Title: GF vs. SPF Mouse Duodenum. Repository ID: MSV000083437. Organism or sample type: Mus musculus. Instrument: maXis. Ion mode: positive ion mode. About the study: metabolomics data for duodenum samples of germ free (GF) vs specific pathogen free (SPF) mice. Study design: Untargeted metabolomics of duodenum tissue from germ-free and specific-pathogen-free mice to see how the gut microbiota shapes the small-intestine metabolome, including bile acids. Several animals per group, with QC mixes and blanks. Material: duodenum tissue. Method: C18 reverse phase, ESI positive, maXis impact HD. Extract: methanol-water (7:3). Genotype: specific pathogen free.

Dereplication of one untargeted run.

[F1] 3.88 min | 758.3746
strong (>30%): 173.0903 185.1633 213.1591 214.1569 215.1384 230.1410 245.1137 262.1131 [C6H15F3N5O3+] 290.1201 310.2151 314.1999 385.2368 386.2054 400.2173 415.2183 444.2179 471.2896 499.2828 505.2295 528.2895 529.2802 652.2809 653.3386 755.3681 756.3992 758.3757 [C40H47F3N9O3+ (precursor)]
medium (5-30%): 498.2931 571.3220
Annotation: Best formula C40H46F3N9O3 as [M+H]+; not identified further.

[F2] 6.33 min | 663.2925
strong (>30%): 337.2732 338.2848
medium (5-30%): 97.0676 104.1080 [C5H14NO+] 111.1184 121.0976 [C4H13N2O2+] 137.1350 159.0949 [C7H15N2S+] 166.0672 173.0191 206.0494 211.0413 229.1296 272.1281 312.9535 314.0128 327.1850 336.8776 340.1546 401.1637 412.1954 413.1080 473.2801 506.2261 558.2182 564.3121 [C32H40F2N5O2+ (H2FNO2S lost)] 565.2981 599.3198
Annotation: Best formula C32H41F3N6O4S as [M+H]+; not identified further.

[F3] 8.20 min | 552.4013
strong (>30%): 184.0733 [C5H15NO4P+] 552.4062 [C28H59NO7P+ (precursor)]
medium (5-30%): 86.0960 [C5H12N+] 87.0949 95.0840 98.9864 104.1072 [C5H14NO+] 123.1205 161.0892 183.0679 184.1060 185.0769 202.0370 242.2785 258.1056 275.1925 317.1872 369.3357 [C23H45O3+ (C5H14NO4P lost)] 392.3416 420.3061 437.2017 440.3371 453.2333 454.3370 491.2951 532.4147 534.3910 [C28H57NO6P+ (H2O lost)] 542.2662
Annotation: [M+H]+ of LPC 20:0, C28H58NO7P (rule-based lipid annotation). Branching and the place of the chain on the backbone are not determined.

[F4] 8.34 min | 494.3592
strong (>30%): 322.3468 [C22H44N+ (C3H9O6P lost)] 323.3504
medium (5-30%): 95.0860 [C7H11+] 98.9844 [H4O4P+] 104.1133 115.9664 145.9779 155.0126 156.0158 166.0645 184.0718 185.0718 268.1256 340.3589 [C22H46NO+ (C3H7O5P lost)] 353.2715 355.3616 420.3185 494.3607 [C25H53NO6P+ (precursor)]
weak (<5%): 94.8748 109.1012 [C8H13+] 132.9844 142.0240 162.0621 162.9123 264.1338 453.3378 476.3492 [C25H51NO5P+ (H2O lost)] 477.3582
Annotation: Composition C25H53NO6P+; not identified further. Likely class: Glycerophospholipids.

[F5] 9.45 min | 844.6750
strong (>30%): 184.0745
medium (5-30%): 109.1012 [C8H13+] 120.9684 [C2H2O4P+] 184.1211 185.0754 268.2721 275.2057 300.3044 310.7662 381.2857 395.8894 425.2804 [C24H42O4P+] 446.7213 456.3180 458.2376 505.2276 512.2219 544.1705 606.6166 [C40H80NO2+] 650.4101 661.6107 [C43H81O4+ (C5H14NO4P lost)] 662.6091 [C42H80NO4+ (C6H15O4P lost)] 662.6801 [C44H88NO2+ (C4H7O6P lost)] 683.0366 685.2828 782.5785 800.5082 844.6788 [C48H95NO8P+ (precursor)]
Annotation: Lipid: PC 40:1 (C48H94NO8P, [M+H]+). Only the total of carbons and double bonds is known.
